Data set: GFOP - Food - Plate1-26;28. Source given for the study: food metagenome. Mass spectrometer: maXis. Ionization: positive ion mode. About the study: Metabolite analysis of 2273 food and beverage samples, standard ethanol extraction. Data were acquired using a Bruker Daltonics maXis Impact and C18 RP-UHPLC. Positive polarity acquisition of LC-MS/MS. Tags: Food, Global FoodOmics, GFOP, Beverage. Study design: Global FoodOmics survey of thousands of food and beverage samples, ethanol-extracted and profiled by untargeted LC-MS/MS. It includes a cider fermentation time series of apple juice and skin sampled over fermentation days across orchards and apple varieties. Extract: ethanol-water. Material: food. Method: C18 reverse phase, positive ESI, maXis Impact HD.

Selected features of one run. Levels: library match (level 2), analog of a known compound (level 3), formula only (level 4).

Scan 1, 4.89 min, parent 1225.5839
147.065 9 "C6H11O4+"
271.206 13 "C19H27O+"
309.118 10 "C12H21O9+"
413.305 41 "C27H41O3+"
414.309 11
431.316 100 "C27H43O4+"
432.320 29
575.358 6
593.369 17
594.372 6
Annotation: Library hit: C(OC1OC(CO)C(O)C(O)C1O)C1(C)CCC2(OC3CC4C5CC=C6CC(OC7OC(CO)C(OC8OC(C)C(O)C(O)C8O)C(O)C7OC7OC(CO)C(O)C(OC8OC(CO)C(O)C(O)C8O)C7O)CCC6(C)C5CCC4(C)C3C2C)O1; C57H92O28; [M+H]+. No standard was run, so an isomer is possible.

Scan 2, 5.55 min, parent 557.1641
104.107 4
109.029 3
145.030 14 "C9H5O2+"
146.033 4
169.051 21 "C8H9O4+"
177.054 100 "C10H9O3+"
178.059 8
184.076 9
285.075 6 "C16H13O5+"
303.086 4
Annotation: The ion is C28H29O12+. Class: Cinnamic acids and derivatives.

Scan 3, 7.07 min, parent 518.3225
86.097 3
104.107 15 "C5H14NO+"
125.001 5
146.980 5
184.073 100
265.253 3
313.274 8 "C19H37O3+"
459.249 35 "C21H41NaO7P+ (loss of C3H9N)"
460.251 7
518.321 6
Annotation: The ion is C24H50NNaO7P+. Class: Glycerophospholipids.

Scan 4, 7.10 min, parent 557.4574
119.085 7 "C9H11+"
161.133 6 "C12H17+"
175.148 7 "C13H19+"
279.231 5 "C18H31O2+"
303.233 6 "C20H31O2+"
317.248 6 "C21H33O2+"
521.435 13 "C36H57O2+ (loss of 2 H2O)"
522.440 5
539.446 13 "C36H59O3+ (loss of H2O)"
557.457 100 "C36H61O4+ (precursor)"
Annotation: Ion formula probably C36H61O4+.

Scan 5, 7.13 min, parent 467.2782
95.085 5
98.985 16 "H4O4P+"
123.114 3
155.011 84 "C3H8O5P+"
156.017 4
239.238 7 "C16H31O+"
257.250 4
313.276 100 "C19H37O3+"
314.279 22
315.282 4
Annotation: The ion is C22H44O8P+. Class: Glycerophospholipids.

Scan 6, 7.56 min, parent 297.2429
81.071 15 "C6H9+"
95.086 23 "C7H11+"
99.080 20 "C6H11O+"
105.070 24 "C8H9+"
107.087 17 "C8H11+"
119.086 20 "C9H11+"
121.102 18 "C9H13+"
147.117 100 "C11H15+"
163.149 15 "C12H19+"
165.127 21 "C11H17O+"
Annotation: The ion is C18H33O3+.

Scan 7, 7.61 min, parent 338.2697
95.086 15 "C7H11+"
140.146 19
154.122 32 "C9H16NO+"
166.159 59 "C11H20N+"
172.134 25 "C9H18NO2+"
278.251 40
279.248 16
296.259 100 "C18H34NO2+ (loss of C2H2O)"
297.261 19
338.269 37 "C20H36NO3+ (precursor)"
Annotation: The ion is C20H36NO3+.
Ranked candidates for C20H35NO3 [M+H]+: 2-acetamidooctadeca-9,12-dienoic acid, CCCCCC=CCC=CCCCCCCC(NC(C)=O)C(=O)O: 27%; other: 73%

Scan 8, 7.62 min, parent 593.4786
95.086 14 "C7H11+"
109.101 13 "C8H13+"
123.116 11
125.095 7
135.117 11 "C10H15+"
137.133 11 "C10H17+"
261.222 18 "C18H29O+"
279.232 100 "C18H31O2+"
280.235 15
297.244 16 "C18H33O3+"
Annotation: The ion is C36H65O6+. Class: Fatty Acyls.

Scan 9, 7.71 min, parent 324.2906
67.056 20
81.071 55 "C6H9+"
93.070 26 "C7H9+"
95.086 84 "C7H11+"
109.102 46 "C8H13+"
119.086 22 "C9H11+"
121.103 18
133.101 20 "C10H13+"
306.280 100 "C20H36NO+ (loss of H2O)"
307.267 38
Annotation: The ion is C20H38NO2+.

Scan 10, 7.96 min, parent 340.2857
95.086 11 "C7H11+"
142.159 36 "C9H20N+"
147.117 11 "C11H15+"
154.123 20 "C9H16NO+"
172.134 13 "C9H18NO2+"
280.265 55 "C18H34NO+ (loss of C2H4O2)"
281.267 11
298.275 100 "C18H36NO2+ (loss of C2H2O)"
299.277 16
340.286 69 "C20H38NO3+ (precursor)"
Annotation: C20H38NO3+; most likely C20H37NO3 as [M+H]+. No structure assigned.

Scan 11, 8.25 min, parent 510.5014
184.170 78 "C11H22NO+"
185.173 16
310.311 9 "C20H40NO+"
369.339 8
384.395 5 "C23H50N3O+"
424.197 4
442.174 4
492.499 4
493.475 6 "C31H61N2O2+ (loss of NH3)"
510.500 100 "C31H64N3O2+ (precursor)"
Annotation: C31H64N3O2+; most likely C31H63N3O2 as [M+H]+. No structure assigned.
Ranked candidates for C31H63N3O2 [M+H]+: CCCCCCCCCCCCCCCC(=O)NCCCCNCCCNC(=O)CCCCCCC (in silico): 20%; other: 80%

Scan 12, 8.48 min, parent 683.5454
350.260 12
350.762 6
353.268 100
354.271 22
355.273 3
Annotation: The ion is C38H76NaO8+.

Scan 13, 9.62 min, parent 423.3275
81.070 9 "C6H9+"
95.087 13 "C7H11+"
109.103 12
135.116 15 "C10H15+"
137.131 11
149.133 28 "C11H17+"
165.092 100 "C10H13O2+"
166.094 10
205.126 13
231.136 11
Annotation: The ion is C29H43O2+. Class: Prenol lipids.
Ranked candidates: Vatiquinone, CC(C)=CCCC(C)=CCCC(C)=CCCC(C)(O)CCC1=C(C)C(=O)C(C)=C(C)C1=O as [M+H-H2O]+: 30%; CC(C)=CCCC(C)=CC=CC(C)=CCCC1(C)CCc2c(C)c(O)c(C)c(C)c2O1 as [M+H]+: 10%; other: 60%

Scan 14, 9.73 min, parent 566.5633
184.171 47 "C11H22NO+"
185.172 7
255.246 3
282.280 2 "C18H36NO+"
366.376 10 "C24H48NO+"
440.458 3 "C27H58N3O+"
548.552 3 "C35H70N3O+ (loss of H2O)"
549.539 3 "C35H69N2O2+ (loss of NH3)"
564.545 4
566.564 100 "C35H72N3O2+ (precursor)"
Annotation: C35H72N3O2+; most likely C35H71N3O2 as [M+H]+. No structure assigned. Class: Fatty Acyls.
Ranked candidates for C35H71N3O2 [M+H]+: CCCCCCCCCCCCCCCCCCCC(=O)NCCCCNCCCNC(=O)CCCCCCC (in silico): 14%; other: 86%

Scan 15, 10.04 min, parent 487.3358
263.084 22 "C14H16O3P+"
319.146 48 "C18H24O3P+"
320.151 15
375.161 5
375.210 100 "C22H32O3P+"
376.212 33
431.269 25
432.276 15
487.330 8 "C30H48O3P+ (precursor)"
Annotation: C30H48O3P+; most likely C30H47O3P as [M+H]+. No structure assigned. Class: Benzene and substituted derivatives.
Ranked candidates for C30H47O3P [M+H]+: CCP(=O)(Oc1ccc(C(C)(C)C)cc1C(C)(C)C)Oc1ccc(C(C)(C)C)cc1C(C)(C)C (in silico): 8%; bis(2,4-ditert-butyl-6-methylphenyl) hydrogen phosphite, Cc1cc(C(C)(C)C)cc(C(C)(C)C)c1OP(O)Oc1c(C)cc(C(C)(C)C)cc1C(C)(C)C: 6%; bis(2,4-ditert-butylphenyl) ethyl phosphite, CCOP(Oc1ccc(C(C)(C)C)cc1C(C)(C)C)Oc1ccc(C(C)(C)C)cc1C(C)(C)C: 4%; bis(2,6-ditert-butyl-4-methylphenyl) hydrogen phosphite, Cc1cc(C(C)(C)C)c(OP(O)Oc2c(C(C)(C)C)cc(C)cc2C(C)(C)C)c(C(C)(C)C)c1: 4%; other: 78%

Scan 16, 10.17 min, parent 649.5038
145.032 18
177.055 100 "C10H9O3+"
178.060 12
243.212 10 "C18H27+"
261.222 17 "C18H29O+"
279.230 21
335.260 15 "C21H35O3+"
353.264 39
631.491 20 "C39H67O6+ (loss of H2O)"
647.492 21
Annotation: The ion is C39H69O7+.
Ranked candidates for C39H68O7 [M+H]+: Uvaricin, CCCCCCCCCCC(OC(C)=O)C1CCC(C2CCC(C(O)CCCCCCCCCCCCC3=CC(C)OC3=O)O2)O1: 47%; other: 53%

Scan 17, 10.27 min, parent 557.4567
81.071 50 "C6H9+"
95.085 56 "C7H11+"
109.102 47 "C8H13+"
121.102 29 "C9H13+"
123.118 41 "C9H15+"
137.133 31 "C10H17+"
149.134 25 "C11H17+"
261.222 23 "C18H29O+"
279.233 100 "C18H31O2+"
557.455 24 "C36H61O4+ (precursor)"
Annotation: The ion is C36H61O4+. Class: Fatty Acyls.

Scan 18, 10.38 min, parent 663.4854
145.029 13 "C9H5O2+"
177.055 100 "C10H9O3+"
178.058 12
Annotation: The ion is C39H67O8+. Class: Cinnamic acids and derivatives.

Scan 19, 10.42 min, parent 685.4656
95.087 4 "C7H11+"
123.117 5 "C9H15+"
161.133 4
211.204 4
263.238 7 "C18H31O+"
306.284 5
337.275 6 "C21H37O3+"
547.473 100
548.478 32
685.467 95 "C39H66NaO8+ (precursor)"
Annotation: C39H66NaO8+; most likely C39H66O8 as [M+Na]+. No structure assigned. Class: Cinnamic acids and derivatives. Another ion of the same compound would help confirm this.

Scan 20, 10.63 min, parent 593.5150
95.086 7 "C7H11+"
123.117 7 "C9H15+"
245.228 8 "C18H29+"
263.237 12 "C18H31O+"
313.275 100 "C19H37O3+"
314.278 23
337.274 77 "C21H37O3+"
338.277 18
575.505 23 "C37H67O4+ (loss of H2O)"
576.508 9
Annotation: C37H69O5+; most likely C37H68O5 as [M+H]+. No structure assigned. Class: Glycerolipids.

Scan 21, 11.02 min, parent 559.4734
81.070 22 "C6H9+"
95.086 35 "C7H11+"
109.101 36 "C8H13+"
123.117 35 "C9H15+"
137.132 16 "C10H17+"
279.233 100 "C18H31O2+"
280.235 16
282.278 24
300.290 22
538.518 16
Annotation: The ion is C36H63O4+. Class: Fatty Acyls.

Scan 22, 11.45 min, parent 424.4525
88.077 1
172.171 3 "C10H22NO+"
200.201 11 "C12H26NO+"
201.206 1
228.234 2 "C14H30NO+"
256.264 3 "C16H34NO+"
257.266 1
284.297 1 "C18H38NO+"
312.328 1 "C20H42NO+"
424.453 100 "C28H58NO+ (precursor)"
Annotation: C28H58NO+; most likely C28H57NO as [M+H]+. No structure assigned.
Ranked candidates for C28H57NO [M+H]+: N-hexadecyldodecanamide, CCCCCCCCCCCCCCCCNC(=O)CCCCCCCCCCC: 46%; N-dodecylhexadecanamide, CCCCCCCCCCCCCCCC(=O)NCCCCCCCCCCCC: 14%; N-octadecyldecanamide, CCCCCCCCCCCCCCCCCCNC(=O)CCCCCCCCC: 7%; N-octylicosanamide, CCCCCCCCCCCCCCCCCCCC(=O)NCCCCCCCC: 4%; N-tetradecyltetradecanamide, CCCCCCCCCCCCCCNC(=O)CCCCCCCCCCCCC: 3%; other: 26%
